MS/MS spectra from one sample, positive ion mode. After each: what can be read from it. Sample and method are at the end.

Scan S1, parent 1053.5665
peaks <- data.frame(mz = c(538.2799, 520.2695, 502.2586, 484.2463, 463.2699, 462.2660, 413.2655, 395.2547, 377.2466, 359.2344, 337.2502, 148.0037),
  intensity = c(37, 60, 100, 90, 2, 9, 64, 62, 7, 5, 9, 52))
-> Composition C52H90N2NaO14S2+; not identified further. Class: Steroids and steroid derivatives. (p = 1.00). It comes off at 4.6 min.
Peaks: m/z 337.2502 C22H34NaO+
Possible structures for C26H45NO7S [2M+Na]+ (probability): Taurocholic acid, CC(CCC(=O)NCCS(=O)(=O)O)C1CCC2C3C(O)CC4CC(O)CCC4(C)C3CC(O)C12C (30%); taurohyocholic acid, CC(CCC(=O)NCCS(=O)(=O)O)C1CCC2C3C(O)C(O)C4CC(O)CCC4(C)C3CCC12C (10%); CC(CCC(=O)NCCS(=O)(=O)O)C1CCC2C3(O)CCC4CC(O)CCC4(C)C3CC(O)C12C (4%); none of these (56%)

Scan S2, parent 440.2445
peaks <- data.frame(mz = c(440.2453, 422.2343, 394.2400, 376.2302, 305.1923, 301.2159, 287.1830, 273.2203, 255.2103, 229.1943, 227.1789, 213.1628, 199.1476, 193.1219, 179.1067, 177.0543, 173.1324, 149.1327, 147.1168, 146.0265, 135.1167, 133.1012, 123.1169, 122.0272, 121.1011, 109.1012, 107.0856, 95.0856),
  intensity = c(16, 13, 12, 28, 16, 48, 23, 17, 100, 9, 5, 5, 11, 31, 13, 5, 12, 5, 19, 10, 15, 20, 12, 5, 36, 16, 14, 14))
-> Ion C23H38NO5S+, likely [M+H]+ of C23H37NO5S; structure open. (p = 0.83). It comes off at 4.6 min.
Peaks: m/z 95.0856 C7H11+; m/z 107.0856 C8H11+; m/z 109.1012 C8H13+; m/z 121.1011 C9H13+; m/z 122.0272 C3H8NO2S+; m/z 123.1169 C9H15+; m/z 133.1012 C10H13+; m/z 135.1167 C10H15+; m/z 146.0265 C5H8NO2S+; m/z 147.1168 C11H15+; m/z 149.1327 C11H17+; m/z 173.1324 C13H17+; m/z 177.0543 C10H9O3+; m/z 179.1067 C11H15O2+; m/z 193.1219 C12H17O2+; m/z 199.1476 C15H19+; m/z 213.1628 C16H21+; m/z 227.1789 C17H23+; m/z 229.1943 C17H25+; m/z 255.2103 C19H27+; m/z 273.2203 C19H29O+; m/z 287.1830 C19H27S+; m/z 301.2159 C20H29O2+; m/z 305.1923 C19H29OS+; m/z 376.2302 C22H34NO2S+ (CH2O2 + H2O lost); m/z 394.2400 C22H36NO3S+ (CH2O2 lost); m/z 422.2343 C23H36NO4S+ (H2O lost); m/z 440.2453 C23H38NO5S+ (precursor)

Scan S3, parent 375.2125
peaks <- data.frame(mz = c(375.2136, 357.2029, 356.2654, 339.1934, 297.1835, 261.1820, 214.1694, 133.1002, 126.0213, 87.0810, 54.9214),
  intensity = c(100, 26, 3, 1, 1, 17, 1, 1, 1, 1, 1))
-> Ion C20H32NaO5+, likely [M+Na]+ of C20H32O5; structure open. Class: Prenol lipids. (p = 0.94). It comes off at 4.7 min.
Peaks: m/z 261.1820 C15H26NaO2+; m/z 357.2029 C20H30NaO4+ (H2O lost); m/z 375.2136 C20H32NaO5+ (precursor)

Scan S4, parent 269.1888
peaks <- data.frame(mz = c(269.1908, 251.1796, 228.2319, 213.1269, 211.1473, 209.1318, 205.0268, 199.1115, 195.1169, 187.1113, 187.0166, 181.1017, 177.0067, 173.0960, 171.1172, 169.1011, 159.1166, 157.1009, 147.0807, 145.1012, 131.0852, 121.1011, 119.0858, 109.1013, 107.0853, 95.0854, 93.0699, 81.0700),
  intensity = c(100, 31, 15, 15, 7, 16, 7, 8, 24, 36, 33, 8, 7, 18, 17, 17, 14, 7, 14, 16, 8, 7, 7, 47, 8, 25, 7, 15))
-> Composition C19H25O+; not identified further. (p = 1.00). It comes off at 4.7 min.
Peaks: m/z 81.0700 C6H9+; m/z 93.0699 C7H9+; m/z 95.0854 C7H11+; m/z 107.0853 C8H11+; m/z 109.1013 C8H13+; m/z 119.0858 C9H11+; m/z 121.1011 C9H13+; m/z 131.0852 C10H11+; m/z 145.1012 C11H13+; m/z 147.0807 C10H11O+; m/z 157.1009 C12H13+; m/z 159.1166 C12H15+; m/z 169.1011 C13H13+; m/z 171.1172 C13H15+ (C6H10O lost); m/z 173.0960 C12H13O+ (C7H12 lost); m/z 181.1017 C14H13+ (C5H12O lost); m/z 187.1113 C13H15O+ (C6H10 lost); m/z 195.1169 C15H15+ (C4H10O lost); m/z 199.1115 C14H15O+ (C5H10 lost); m/z 209.1318 C16H17+ (C3H8O lost); m/z 211.1473 C16H19+ (C3H6O lost); m/z 213.1269 C15H17O+ (C4H8 lost); m/z 251.1796 C19H23+ (H2O lost); m/z 269.1908 C19H25O+ (precursor)

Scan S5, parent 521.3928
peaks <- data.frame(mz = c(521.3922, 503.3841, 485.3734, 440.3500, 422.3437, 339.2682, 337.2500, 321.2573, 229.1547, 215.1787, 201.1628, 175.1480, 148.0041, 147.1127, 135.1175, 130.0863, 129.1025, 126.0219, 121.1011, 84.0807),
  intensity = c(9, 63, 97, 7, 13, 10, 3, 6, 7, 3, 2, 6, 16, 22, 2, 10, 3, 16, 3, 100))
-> Ion C30H53N2O5+, likely [M+H]+ of C30H52N2O5; structure open. Class: Steroids and steroid derivatives. (p = 0.92). It comes off at 4.8 min.
Peaks: m/z 84.0807 C5H10N+; m/z 130.0863 C6H12NO2+; m/z 147.1127 C6H15N2O2+; m/z 175.1480 C13H19+; m/z 229.1547 C11H21N2O3+; m/z 485.3734 C30H49N2O3+ (2 H2O lost); m/z 503.3841 C30H51N2O4+ (H2O lost); m/z 521.3922 C30H53N2O5+ (precursor)

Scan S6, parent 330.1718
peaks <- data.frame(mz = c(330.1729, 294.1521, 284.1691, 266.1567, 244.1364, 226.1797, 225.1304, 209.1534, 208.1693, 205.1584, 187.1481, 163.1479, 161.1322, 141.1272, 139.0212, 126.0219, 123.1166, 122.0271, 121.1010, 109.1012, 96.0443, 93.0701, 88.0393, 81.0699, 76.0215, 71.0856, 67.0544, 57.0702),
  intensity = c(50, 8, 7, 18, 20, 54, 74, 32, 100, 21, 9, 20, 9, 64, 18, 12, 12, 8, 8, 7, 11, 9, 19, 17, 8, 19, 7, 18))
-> Composition C16H28NO4S+; not identified further. Class: Carboxylic acids and derivatives. (p = 0.99). It comes off at 4.9 min.
Peaks: m/z 57.0702 C4H9+; m/z 67.0544 C5H7+; m/z 71.0856 C5H11+; m/z 76.0215 C2H6NS+; m/z 81.0699 C6H9+; m/z 88.0393 C3H6NO2+; m/z 93.0701 C7H9+; m/z 96.0443 C5H6NO+; m/z 109.1012 C8H13+; m/z 121.1010 C9H13+; m/z 122.0271 C3H8NO2S+; m/z 123.1166 C9H15+; m/z 126.0219 C2H8NO3S+; m/z 139.0212 C7H7OS+; m/z 141.1272 C9H17O+; m/z 161.1322 C12H17+; m/z 163.1479 C12H19+; m/z 187.1481 C14H19+; m/z 205.1584 C14H21O+; m/z 208.1693 C13H22NO+; m/z 209.1534 C13H21O2+; m/z 225.1304 C13H21OS+; m/z 226.1797 C13H24NO2+; m/z 244.1364 C12H22NO2S+ (C4H6O2 lost); m/z 266.1567 C15H24NOS+ (CH2O2 + H2O lost); m/z 294.1521 C16H24NO2S+ (2 H2O lost); m/z 330.1729 C16H28NO4S+ (precursor)

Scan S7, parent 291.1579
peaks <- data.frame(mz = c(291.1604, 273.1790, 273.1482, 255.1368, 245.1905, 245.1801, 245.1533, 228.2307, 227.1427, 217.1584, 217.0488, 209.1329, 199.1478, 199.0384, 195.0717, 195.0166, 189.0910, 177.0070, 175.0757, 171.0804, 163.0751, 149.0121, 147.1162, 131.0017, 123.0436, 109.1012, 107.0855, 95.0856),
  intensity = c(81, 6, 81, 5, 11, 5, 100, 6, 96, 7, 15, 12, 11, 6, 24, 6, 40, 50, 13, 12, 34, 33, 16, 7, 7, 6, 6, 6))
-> Ion C17H23O4+, likely [M+H]+ of C17H22O4; structure open. (p = 0.92). It comes off at 4.9 min.
Peaks: m/z 95.0856 C7H11+; m/z 107.0855 C8H11+; m/z 109.1012 C8H13+; m/z 123.0436 C7H7O2+; m/z 147.1162 C11H15+; m/z 163.0751 C10H11O2+; m/z 171.0804 C12H11O+; m/z 175.0757 C11H11O2+; m/z 189.0910 C12H13O2+; m/z 199.1478 C15H19+ (C2H4O4 lost); m/z 209.1329 C16H17+ (CH6O4 lost); m/z 217.1584 C15H21O+ (C2H2O3 lost); m/z 227.1427 C16H19O+ (CH2O2 + H2O lost); m/z 245.1533 C16H21O2+ (CH2O2 lost); m/z 255.1368 C17H19O2+ (2 H2O lost); m/z 273.1482 C17H21O3+ (H2O lost); m/z 291.1604 C17H23O4+ (precursor)
Possible structures for C17H22O4 [M+H]+ (probability): CC1(C(=O)O)CCCC2(C)C3CCC(=O)C=C3C(=O)CC12 (37%); none of these (63%)

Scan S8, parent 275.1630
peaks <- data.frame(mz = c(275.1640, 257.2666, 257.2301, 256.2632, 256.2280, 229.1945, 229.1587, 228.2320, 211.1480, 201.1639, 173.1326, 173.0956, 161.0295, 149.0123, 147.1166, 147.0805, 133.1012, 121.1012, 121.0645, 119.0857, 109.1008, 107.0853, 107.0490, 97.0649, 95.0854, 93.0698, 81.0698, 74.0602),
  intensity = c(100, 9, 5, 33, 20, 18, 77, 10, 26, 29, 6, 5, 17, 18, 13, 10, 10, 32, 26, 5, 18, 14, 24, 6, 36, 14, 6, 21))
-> Composition C17H23O3+; not identified further. (p = 1.00). It comes off at 5.0 min.
Peaks: m/z 81.0698 C6H9+; m/z 93.0698 C7H9+; m/z 95.0854 C7H11+; m/z 97.0649 C6H9O+; m/z 107.0490 C7H7O+; m/z 107.0853 C8H11+; m/z 109.1008 C8H13+; m/z 119.0857 C9H11+; m/z 121.0645 C8H9O+; m/z 121.1012 C9H13+; m/z 133.1012 C10H13+; m/z 147.0805 C10H11O+; m/z 147.1166 C11H15+; m/z 173.0956 C12H13O+; m/z 173.1326 C13H17+; m/z 201.1639 C15H21+ (C2H2O3 lost); m/z 211.1480 C16H19+ (CH2O2 + H2O lost); m/z 229.1587 C16H21O+ (CH2O2 lost); m/z 275.1640 C17H23O3+ (precursor)
Possible structures for C17H22O3 [M+H]+ (probability): Podocarpic acid, CC1(C(=O)O)CCCC2(C)c3cc(O)ccc3CCC12 (36%); 13-Hydroxy-8,11,13-podocarpatrien-18-oic acid, CC1(C(=O)O)CCCC2(C)c3ccc(O)cc3CCC12 (6%); CC12CCC(=O)C=C1CCC1C2=CCCC1(C)C(=O)O (5%); none of these (53%)

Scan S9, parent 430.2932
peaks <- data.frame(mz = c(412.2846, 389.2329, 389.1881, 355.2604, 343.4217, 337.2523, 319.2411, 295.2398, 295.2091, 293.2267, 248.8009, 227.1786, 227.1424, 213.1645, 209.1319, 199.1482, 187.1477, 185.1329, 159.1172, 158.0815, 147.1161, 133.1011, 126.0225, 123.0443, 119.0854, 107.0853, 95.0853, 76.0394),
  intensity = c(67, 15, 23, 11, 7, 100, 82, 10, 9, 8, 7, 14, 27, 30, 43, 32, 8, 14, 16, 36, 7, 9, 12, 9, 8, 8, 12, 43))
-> Composition C26H40NO4+; not identified further. Class: Steroids and steroid derivatives. (p = 1.00). It comes off at 5.0 min.
Peaks: m/z 76.0394 C2H6NO2+; m/z 95.0853 C7H11+; m/z 107.0853 C8H11+; m/z 119.0854 C9H11+; m/z 123.0443 C7H7O2+; m/z 133.1011 C10H13+; m/z 147.1161 C11H15+; m/z 158.0815 C7H12NO3+; m/z 159.1172 C12H15+; m/z 185.1329 C14H17+; m/z 187.1477 C14H19+; m/z 199.1482 C15H19+; m/z 209.1319 C16H17+; m/z 213.1645 C16H21+; m/z 227.1424 C16H19O+; m/z 227.1786 C17H23+; m/z 293.2267 C22H29+; m/z 319.2411 C24H31+; m/z 337.2523 C24H33O+ (C2H7NO3 lost); m/z 412.2846 C26H38NO3+ (H2O lost)

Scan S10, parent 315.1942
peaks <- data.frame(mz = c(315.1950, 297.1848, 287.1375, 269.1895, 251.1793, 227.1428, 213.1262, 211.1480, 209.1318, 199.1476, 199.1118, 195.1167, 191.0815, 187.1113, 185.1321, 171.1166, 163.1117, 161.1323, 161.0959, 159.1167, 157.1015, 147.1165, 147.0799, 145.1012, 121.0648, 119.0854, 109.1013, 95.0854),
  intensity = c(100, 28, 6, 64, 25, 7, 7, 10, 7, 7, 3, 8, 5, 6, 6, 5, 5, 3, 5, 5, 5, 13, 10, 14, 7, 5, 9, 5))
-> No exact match. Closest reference: 7-hydroxy-1,4a-dimethyl-9-oxo-7-propan-2-yl-2,3,4,4b,5,6,10,10a-octahydrophenanthrene-1-carboxylic acid, CC(C)C1(O)C=C2C(=O)CC3C(C)(C(=O)O)CCCC3(C)C2CC1 ([M+H-H2O]+ 317.2111), shifted by -2.0157 (-H2). Ion formula C20H27O3+. Treat the relationship as a lead only. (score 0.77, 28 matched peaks). It comes off at 5.1 min.
Peaks: m/z 95.0854 C7H11+; m/z 109.1013 C8H13+; m/z 119.0854 C9H11+; m/z 145.1012 C11H13+; m/z 147.0799 C10H11O+; m/z 147.1165 C11H15+; m/z 157.1015 C12H13+; m/z 159.1167 C12H15+; m/z 161.0959 C11H13O+; m/z 161.1323 C12H17+; m/z 163.1117 C11H15O+; m/z 171.1166 C13H15+; m/z 185.1321 C14H17+; m/z 187.1113 C13H15O+; m/z 195.1167 C15H15+; m/z 199.1118 C14H15O+; m/z 199.1476 C15H19+; m/z 209.1318 C16H17+; m/z 211.1480 C16H19+; m/z 227.1428 C16H19O+ (C4H8O2 lost); m/z 251.1793 C19H23+ (CH2O2 + H2O lost); m/z 269.1895 C19H25O+ (CH2O2 lost); m/z 297.1848 C20H25O2+ (H2O lost); m/z 315.1950 C20H27O3+ (precursor)

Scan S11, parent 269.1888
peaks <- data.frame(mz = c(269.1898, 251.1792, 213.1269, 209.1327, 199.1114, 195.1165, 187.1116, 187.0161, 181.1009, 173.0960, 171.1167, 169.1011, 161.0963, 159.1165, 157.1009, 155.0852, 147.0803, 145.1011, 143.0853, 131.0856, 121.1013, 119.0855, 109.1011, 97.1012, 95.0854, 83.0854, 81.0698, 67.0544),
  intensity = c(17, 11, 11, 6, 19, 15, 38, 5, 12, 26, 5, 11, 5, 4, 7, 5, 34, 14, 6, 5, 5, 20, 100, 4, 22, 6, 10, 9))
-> Composition C19H25O+; not identified further. (p = 1.00) Possibly an in-source product of S10. It comes off at 5.1 min.
Peaks: m/z 67.0544 C5H7+; m/z 81.0698 C6H9+; m/z 83.0854 C6H11+; m/z 95.0854 C7H11+; m/z 109.1011 C8H13+; m/z 119.0855 C9H11+; m/z 121.1013 C9H13+; m/z 131.0856 C10H11+; m/z 143.0853 C11H11+; m/z 145.1011 C11H13+; m/z 147.0803 C10H11O+; m/z 155.0852 C12H11+; m/z 157.1009 C12H13+; m/z 161.0963 C11H13O+; m/z 169.1011 C13H13+; m/z 171.1167 C13H15+ (C6H10O lost); m/z 173.0960 C12H13O+ (C7H12 lost); m/z 181.1009 C14H13+ (C5H12O lost); m/z 187.1116 C13H15O+ (C6H10 lost); m/z 195.1165 C15H15+ (C4H10O lost); m/z 199.1114 C14H15O+ (C5H10 lost); m/z 209.1327 C16H17+ (C3H8O lost); m/z 213.1269 C15H17O+ (C4H8 lost); m/z 251.1792 C19H23+ (H2O lost); m/z 269.1898 C19H25O+ (precursor)

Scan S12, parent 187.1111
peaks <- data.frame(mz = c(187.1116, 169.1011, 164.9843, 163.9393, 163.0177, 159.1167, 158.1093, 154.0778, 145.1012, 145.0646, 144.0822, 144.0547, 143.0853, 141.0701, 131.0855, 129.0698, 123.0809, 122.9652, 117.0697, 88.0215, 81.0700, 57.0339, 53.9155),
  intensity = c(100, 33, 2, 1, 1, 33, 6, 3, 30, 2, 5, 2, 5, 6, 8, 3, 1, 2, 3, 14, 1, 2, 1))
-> Composition C13H15O+; not identified further. (p = 0.99). It comes off at 5.1 min.
Peaks: m/z 57.0339 C3H5O+; m/z 81.0700 C6H9+; m/z 117.0697 C9H9+ (C4H6O lost); m/z 123.0809 C8H11O+ (C5H4 lost); m/z 129.0698 C10H9+ (C3H6O lost); m/z 131.0855 C10H11+ (C3H4O lost); m/z 141.0701 C11H9+ (C2H6O lost); m/z 143.0853 C11H11+ (C2H4O lost); m/z 145.0646 C10H9O+ (C3H6 lost); m/z 145.1012 C11H13+ (C2H2O lost); m/z 158.1093 C12H14+•; m/z 159.1167 C12H15+ (CO lost); m/z 169.1011 C13H13+ (H2O lost); m/z 187.1116 C13H15O+ (precursor)

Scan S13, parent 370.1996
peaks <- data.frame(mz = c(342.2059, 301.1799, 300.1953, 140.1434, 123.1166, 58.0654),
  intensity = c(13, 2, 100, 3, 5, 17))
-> Best ion formula, uncertain: C22H28NO4+. (p = 0.87). It comes off at 5.1 min.
Peaks: m/z 58.0654 C3H8N+; m/z 123.1166 C9H15+; m/z 300.1953 C19H26NO2+ (C3H2O2 lost); m/z 342.2059 C21H28NO3+ (CO lost)

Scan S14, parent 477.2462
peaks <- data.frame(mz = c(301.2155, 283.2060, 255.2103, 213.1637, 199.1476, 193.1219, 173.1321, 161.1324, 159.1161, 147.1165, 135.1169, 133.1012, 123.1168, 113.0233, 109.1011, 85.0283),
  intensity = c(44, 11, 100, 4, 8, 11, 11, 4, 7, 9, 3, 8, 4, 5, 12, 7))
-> Composition C26H37O8+; not identified further. (p = 0.96). It comes off at 5.2 min.
Peaks: m/z 85.0283 C4H5O2+; m/z 109.1011 C8H13+; m/z 113.0233 C5H5O3+; m/z 123.1168 C9H15+; m/z 133.1012 C10H13+; m/z 147.1165 C11H15+; m/z 159.1161 C12H15+; m/z 161.1324 C12H17+; m/z 173.1321 C13H17+; m/z 193.1219 C12H17O2+; m/z 199.1476 C15H19+; m/z 255.2103 C19H27+; m/z 283.2060 C20H27O+; m/z 301.2155 C20H29O2+

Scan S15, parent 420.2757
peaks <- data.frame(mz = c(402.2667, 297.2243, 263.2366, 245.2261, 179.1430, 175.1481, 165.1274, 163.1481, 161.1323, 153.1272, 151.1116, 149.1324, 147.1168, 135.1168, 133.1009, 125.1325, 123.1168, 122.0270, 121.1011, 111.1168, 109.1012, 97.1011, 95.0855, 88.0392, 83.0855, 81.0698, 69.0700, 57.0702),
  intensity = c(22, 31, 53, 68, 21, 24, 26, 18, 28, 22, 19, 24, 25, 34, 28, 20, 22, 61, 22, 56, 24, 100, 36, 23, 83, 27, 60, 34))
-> Ion C21H42NO5S+, likely [M+H]+ of C21H41NO5S; structure open. (p = 0.98). It comes off at 5.3 min.
Peaks: m/z 57.0702 C4H9+; m/z 69.0700 C5H9+; m/z 81.0698 C6H9+; m/z 83.0855 C6H11+; m/z 88.0392 C3H6NO2+; m/z 95.0855 C7H11+; m/z 97.1011 C7H13+; m/z 109.1012 C8H13+; m/z 111.1168 C8H15+; m/z 121.1011 C9H13+; m/z 122.0270 C3H8NO2S+; m/z 123.1168 C9H15+; m/z 125.1325 C9H17+; m/z 133.1009 C10H13+; m/z 135.1168 C10H15+; m/z 147.1168 C11H15+; m/z 149.1324 C11H17+; m/z 151.1116 C10H15O+; m/z 153.1272 C10H17O+; m/z 161.1323 C12H17+; m/z 163.1481 C12H19+; m/z 165.1274 C11H17O+; m/z 175.1481 C13H19+; m/z 179.1430 C12H19O+; m/z 245.2261 C18H29+; m/z 263.2366 C18H31O+; m/z 297.2243 C18H33OS+; m/z 402.2667 C21H40NO4S+ (H2O lost)

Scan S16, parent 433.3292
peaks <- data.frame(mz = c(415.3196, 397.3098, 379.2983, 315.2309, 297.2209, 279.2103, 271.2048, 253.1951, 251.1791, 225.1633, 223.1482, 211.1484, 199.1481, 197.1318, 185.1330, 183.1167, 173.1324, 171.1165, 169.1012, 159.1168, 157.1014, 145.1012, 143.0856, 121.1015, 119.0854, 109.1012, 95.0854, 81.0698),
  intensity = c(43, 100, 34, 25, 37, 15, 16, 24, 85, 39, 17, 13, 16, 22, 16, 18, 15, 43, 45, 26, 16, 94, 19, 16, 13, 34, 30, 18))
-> Level 3: related to the [M+H-H2O]+ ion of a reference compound, CC(CO)C(O)CCC(C)C1CCC2C3C(O)CC4CC(O)CCC4(C)C3CC(O)C12C, with -H2 (-2.0157 Da). That gives C27H45O4+. Treat the relationship as a lead only. It comes off at 5.3 min.
Peaks: m/z 109.1012 C8H13+; m/z 119.0854 C9H11+; m/z 121.1015 C9H13+; m/z 143.0856 C11H11+; m/z 145.1012 C11H13+; m/z 157.1014 C12H13+; m/z 159.1168 C12H15+; m/z 169.1012 C13H13+; m/z 171.1165 C13H15+; m/z 173.1324 C13H17+; m/z 183.1167 C14H15+; m/z 185.1330 C14H17+; m/z 197.1318 C15H17+; m/z 199.1481 C15H19+; m/z 211.1484 C16H19+; m/z 223.1482 C17H19+; m/z 225.1633 C17H21+; m/z 271.2048 C19H27O+; m/z 379.2983 C27H39O+ (3 H2O lost); m/z 397.3098 C27H41O2+ (2 H2O lost)

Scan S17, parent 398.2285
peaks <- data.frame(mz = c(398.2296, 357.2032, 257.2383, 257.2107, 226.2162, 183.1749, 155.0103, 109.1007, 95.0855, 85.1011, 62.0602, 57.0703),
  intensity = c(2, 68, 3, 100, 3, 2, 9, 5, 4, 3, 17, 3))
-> Composition C17H37NO7P+; not identified further. Class: Glycerophospholipids. (p = 1.00). It comes off at 5.5 min.
Peaks: m/z 62.0602 C2H8NO+; m/z 109.1007 C8H13+; m/z 155.0103 C3H8O5P+; m/z 257.2107 C15H29O3+; m/z 357.2032 C15H34O7P+ (C2H3N lost); m/z 398.2296 C17H37NO7P+ (precursor)

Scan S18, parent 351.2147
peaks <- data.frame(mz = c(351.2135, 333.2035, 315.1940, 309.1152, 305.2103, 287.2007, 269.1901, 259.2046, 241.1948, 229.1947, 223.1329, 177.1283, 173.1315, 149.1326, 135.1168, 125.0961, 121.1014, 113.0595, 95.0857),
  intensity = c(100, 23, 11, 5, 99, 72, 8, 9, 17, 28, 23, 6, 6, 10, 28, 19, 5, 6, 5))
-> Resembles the [M+H]+ spectrum of Steviol (C=C1CC23CCC4C(C)(C(=O)O)CCCC4(C)C2CCC1(O)C3, m/z 319.2268); the precursor differs by +O2. Formula C20H30O5, [M+H]+. The formula is firmer than the structure. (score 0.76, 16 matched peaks). It comes off at 5.6 min.
Peaks: m/z 95.0857 C7H11+; m/z 113.0595 C6H9O2+; m/z 121.1014 C9H13+; m/z 125.0961 C8H13O+; m/z 135.1168 C10H15+; m/z 149.1326 C11H17+; m/z 173.1315 C13H17+; m/z 177.1283 C12H17O+; m/z 223.1329 C13H19O3+; m/z 229.1947 C17H25+; m/z 241.1948 C18H25+; m/z 259.2046 C18H27O+ (C2H4O4 lost); m/z 287.2007 C19H27O2+ (CH2O2 + H2O lost); m/z 305.2103 C19H29O3+ (CH2O2 lost); m/z 351.2135 C20H31O5+ (precursor)

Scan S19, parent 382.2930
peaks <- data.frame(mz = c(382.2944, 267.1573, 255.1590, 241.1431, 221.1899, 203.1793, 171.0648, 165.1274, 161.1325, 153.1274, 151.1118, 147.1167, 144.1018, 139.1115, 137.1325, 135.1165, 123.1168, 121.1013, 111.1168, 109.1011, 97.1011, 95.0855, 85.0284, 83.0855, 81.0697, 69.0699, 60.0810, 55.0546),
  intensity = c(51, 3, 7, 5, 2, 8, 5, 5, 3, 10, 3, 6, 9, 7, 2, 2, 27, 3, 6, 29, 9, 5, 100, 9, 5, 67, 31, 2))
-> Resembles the [M+H]+ spectrum of CAR 18:2 (m/z 424.3421); the precursor differs by -C3H6. Likely C22H39NO4, observed as [M+H]+. Most simply C3H6 fewer (shorter chain), position undetermined. Treat the relationship as a lead only. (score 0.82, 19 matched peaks). It comes off at 5.7 min.
Peaks: m/z 55.0546 C4H7+; m/z 60.0810 C3H10N+; m/z 69.0699 C5H9+; m/z 81.0697 C6H9+; m/z 83.0855 C6H11+; m/z 85.0284 C4H5O2+; m/z 95.0855 C7H11+; m/z 97.1011 C7H13+; m/z 109.1011 C8H13+; m/z 111.1168 C8H15+; m/z 121.1013 C9H13+; m/z 123.1168 C9H15+; m/z 144.1018 C7H14NO2+; m/z 147.1167 C11H15+; m/z 161.1325 C12H17+; m/z 203.1793 C15H23+; m/z 221.1899 C15H25O+; m/z 382.2944 C22H40NO4+ (precursor)

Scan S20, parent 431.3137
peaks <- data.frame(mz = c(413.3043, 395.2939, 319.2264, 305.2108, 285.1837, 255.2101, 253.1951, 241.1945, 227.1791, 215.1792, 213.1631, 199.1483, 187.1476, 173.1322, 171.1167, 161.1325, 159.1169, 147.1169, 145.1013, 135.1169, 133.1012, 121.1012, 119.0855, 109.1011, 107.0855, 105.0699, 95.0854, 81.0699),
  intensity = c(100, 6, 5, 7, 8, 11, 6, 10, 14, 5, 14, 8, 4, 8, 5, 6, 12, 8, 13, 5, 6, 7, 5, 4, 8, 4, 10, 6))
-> C27H46O6, [M+H-2H2O]+, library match (level 2). SMILES CC(CCCC(CO)C(=O)O)C1CCC2C3C(O)CC4CC(O)CCC4(C)C3CC(O)C12C. It comes off at 5.7 min.
Peaks: m/z 95.0854 C7H11+; m/z 105.0699 C8H9+; m/z 107.0855 C8H11+; m/z 109.1011 C8H13+; m/z 119.0855 C9H11+; m/z 121.1012 C9H13+; m/z 133.1012 C10H13+; m/z 135.1169 C10H15+; m/z 145.1013 C11H13+; m/z 147.1169 C11H15+; m/z 159.1169 C12H15+; m/z 161.1325 C12H17+; m/z 171.1167 C13H15+; m/z 173.1322 C13H17+; m/z 187.1476 C14H19+; m/z 199.1483 C15H19+; m/z 213.1631 C16H21+; m/z 215.1792 C16H23+; m/z 227.1791 C17H23+; m/z 241.1945 C18H25+; m/z 253.1951 C19H25+; m/z 255.2101 C19H27+; m/z 285.1837 C19H25O2+; m/z 305.2108 C19H29O3+; m/z 319.2264 C20H31O3+; m/z 395.2939 C27H39O2+ (2 H2O lost); m/z 413.3043 C27H41O3+ (H2O lost)

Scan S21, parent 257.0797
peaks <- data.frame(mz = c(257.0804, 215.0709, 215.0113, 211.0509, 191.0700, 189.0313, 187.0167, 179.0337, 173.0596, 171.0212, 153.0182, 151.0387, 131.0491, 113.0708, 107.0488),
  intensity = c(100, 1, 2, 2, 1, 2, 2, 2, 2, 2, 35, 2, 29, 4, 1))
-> [M+H]+ of Pinocembrin (C15H12O4); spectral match. O=C1CC(c2ccccc2)Oc2cc(O)cc(O)c21. Class: Phenylpropanoids and polyketides / Flavonoids. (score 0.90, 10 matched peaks). It comes off at 5.7 min.
Peaks: m/z 107.0488 C7H7O+; m/z 131.0491 C9H7O+; m/z 151.0387 C8H7O3+; m/z 153.0182 C7H5O4+; m/z 173.0596 C11H9O2+ (C4H4O2 lost); m/z 179.0337 C9H7O4+ from *C1CC(=O)c2c(O)cc(O)cc2O1; m/z 191.0700 C11H11O3+ (C4H2O lost); m/z 215.0709 C13H11O3+ (C2H2O lost); m/z 257.0804 C15H13O4+ (precursor)

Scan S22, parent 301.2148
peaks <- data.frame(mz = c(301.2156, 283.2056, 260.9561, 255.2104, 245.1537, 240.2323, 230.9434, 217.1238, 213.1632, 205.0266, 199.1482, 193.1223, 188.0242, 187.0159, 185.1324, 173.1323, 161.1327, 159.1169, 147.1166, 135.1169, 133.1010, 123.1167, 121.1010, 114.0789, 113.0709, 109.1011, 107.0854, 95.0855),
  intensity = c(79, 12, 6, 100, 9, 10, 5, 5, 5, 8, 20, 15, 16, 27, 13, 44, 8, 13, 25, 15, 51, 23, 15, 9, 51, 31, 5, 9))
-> Composition C20H29O2+; not identified further. (p = 1.00). It comes off at 5.8 min.
Peaks: m/z 95.0855 C7H11+; m/z 107.0854 C8H11+; m/z 109.1011 C8H13+; m/z 121.1010 C9H13+; m/z 123.1167 C9H15+; m/z 133.1010 C10H13+; m/z 135.1169 C10H15+; m/z 147.1166 C11H15+; m/z 159.1169 C12H15+; m/z 161.1327 C12H17+; m/z 173.1323 C13H17+; m/z 185.1324 C14H17+; m/z 193.1223 C12H17O2+; m/z 199.1482 C15H19+; m/z 213.1632 C16H21+ (C4H8O2 lost); m/z 245.1537 C16H21O2+ (C4H8 lost); m/z 255.2104 C19H27+ (CH2O2 lost); m/z 283.2056 C20H27O+ (H2O lost); m/z 301.2156 C20H29O2+ (precursor)

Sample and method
Organism or sample type: Nasua nasua
Mass spectrometer: Q Exactive
Material: feces
Extract: 50% methanol
Method: LC-MS/MS, Q Exactive, DDA
Dataset: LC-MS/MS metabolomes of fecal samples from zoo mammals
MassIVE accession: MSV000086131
